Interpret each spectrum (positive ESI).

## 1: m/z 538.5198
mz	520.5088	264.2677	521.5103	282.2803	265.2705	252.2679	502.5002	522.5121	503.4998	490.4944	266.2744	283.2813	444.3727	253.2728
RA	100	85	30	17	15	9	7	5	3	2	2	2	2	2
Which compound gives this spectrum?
ceramide; Cer 18:1;O2/16:0; C34H67NO3; [M+H]+. Double-bond positions are not determined. Observed at 833 s.
Annotated peaks: 520.5088 C34H66NO2+ loss of H2O | 264.2677 C18H34N+ | 252.2679 C17H34N+

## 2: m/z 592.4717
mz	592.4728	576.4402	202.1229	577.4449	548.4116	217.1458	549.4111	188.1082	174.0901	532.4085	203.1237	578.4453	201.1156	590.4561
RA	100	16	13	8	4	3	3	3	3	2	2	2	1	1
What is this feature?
No confident match or formula. Observed at 841 s.

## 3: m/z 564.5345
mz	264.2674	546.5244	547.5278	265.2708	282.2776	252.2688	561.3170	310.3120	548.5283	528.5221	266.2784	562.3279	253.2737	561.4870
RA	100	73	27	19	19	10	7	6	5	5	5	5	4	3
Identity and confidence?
Level 3: Cer 18:1;O2/18:1 | C36H69NO3 | [M+H]+. Double-bond positions are not determined. Observed at 841 s.
Annotated peaks: 546.5244 C36H68NO2+ loss of H2O | 282.2776 C18H36NO+ | 264.2674 C18H34N+ | 252.2688 C17H34N+

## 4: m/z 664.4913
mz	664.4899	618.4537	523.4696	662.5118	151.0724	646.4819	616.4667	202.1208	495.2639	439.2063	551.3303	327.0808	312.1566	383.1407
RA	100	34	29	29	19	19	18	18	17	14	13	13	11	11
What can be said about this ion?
[M+H]+ of PE 30:0, C35H70NO8P (rule-based lipid annotation). Observed at 841 s.
Annotated peaks: 664.4899 C35H71NO8P+ precursor | 646.4819 C35H69NO7P+ loss of H2O | 523.4696 C33H63O4+ | 312.1566 C12H27NO6P+

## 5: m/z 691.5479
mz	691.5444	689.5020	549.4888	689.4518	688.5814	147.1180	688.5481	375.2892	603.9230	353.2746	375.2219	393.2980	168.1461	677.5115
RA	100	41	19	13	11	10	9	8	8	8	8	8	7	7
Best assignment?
Unknown. Observed at 843 s.

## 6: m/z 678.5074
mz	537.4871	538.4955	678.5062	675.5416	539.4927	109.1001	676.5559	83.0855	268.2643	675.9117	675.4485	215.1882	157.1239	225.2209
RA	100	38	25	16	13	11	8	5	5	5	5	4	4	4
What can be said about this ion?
phosphatidylethanolamine; PE 31:0; C36H72NO8P; [M+H]+. Observed at 844 s.
Annotated peaks: 678.5062 C36H73NO8P+ precursor | 537.4871 C34H65O4+ | 109.1001 C8H13+ | 83.0855 C6H11+

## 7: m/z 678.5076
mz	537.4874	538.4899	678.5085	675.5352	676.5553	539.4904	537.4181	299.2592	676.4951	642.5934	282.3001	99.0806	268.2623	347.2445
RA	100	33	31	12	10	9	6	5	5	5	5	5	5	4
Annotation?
PE 31:0, C36H72NO8P, [M+H]+; phosphatidylethanolamine by its class-specific fragments. Observed at 845 s.
Annotated peaks: 678.5085 C36H73NO8P+ precursor | 537.4874 C34H65O4+ | 268.2623 C17H34NO+ | 99.0806 C6H11O+

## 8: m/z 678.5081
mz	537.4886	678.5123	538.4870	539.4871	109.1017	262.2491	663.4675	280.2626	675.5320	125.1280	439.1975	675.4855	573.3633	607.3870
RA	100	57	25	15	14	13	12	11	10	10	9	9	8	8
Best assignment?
PE 31:0, C36H72NO8P, [M+H]+; phosphatidylethanolamine by its class-specific fragments. Observed at 848 s.
Annotated peaks: 678.5123 C36H73NO8P+ precursor | 537.4886 C34H65O4+ | 280.2626 C18H34NO+ | 109.1017 C8H13+

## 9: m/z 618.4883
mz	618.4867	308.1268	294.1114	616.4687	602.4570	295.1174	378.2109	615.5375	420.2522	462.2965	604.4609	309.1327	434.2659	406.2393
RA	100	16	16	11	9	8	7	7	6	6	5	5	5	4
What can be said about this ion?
Unassigned. Observed at 854 s.

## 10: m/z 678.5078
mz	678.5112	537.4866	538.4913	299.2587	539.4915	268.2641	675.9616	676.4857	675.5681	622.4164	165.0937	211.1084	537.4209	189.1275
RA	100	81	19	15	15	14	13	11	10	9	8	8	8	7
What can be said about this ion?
[M+H]+ of PE 31:0, C36H72NO8P (rule-based lipid annotation). Observed at 858 s.
Annotated peaks: 678.5112 C36H73NO8P+ precursor | 537.4866 C34H65O4+ | 299.2587 C18H35O3+ | 211.1084 C8H20O4P+ | 189.1275 C13H17O+

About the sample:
Species: Mus musculus
MS platform: Bruker impact HD (Q-TOF)
Study design: Untargeted metabolomics of maternal and fetal samples from mice at embryonic day 15.5 in a maternal immune stimulation (MIA) pregnancy model.
Time: embryonic day 15.5
Title: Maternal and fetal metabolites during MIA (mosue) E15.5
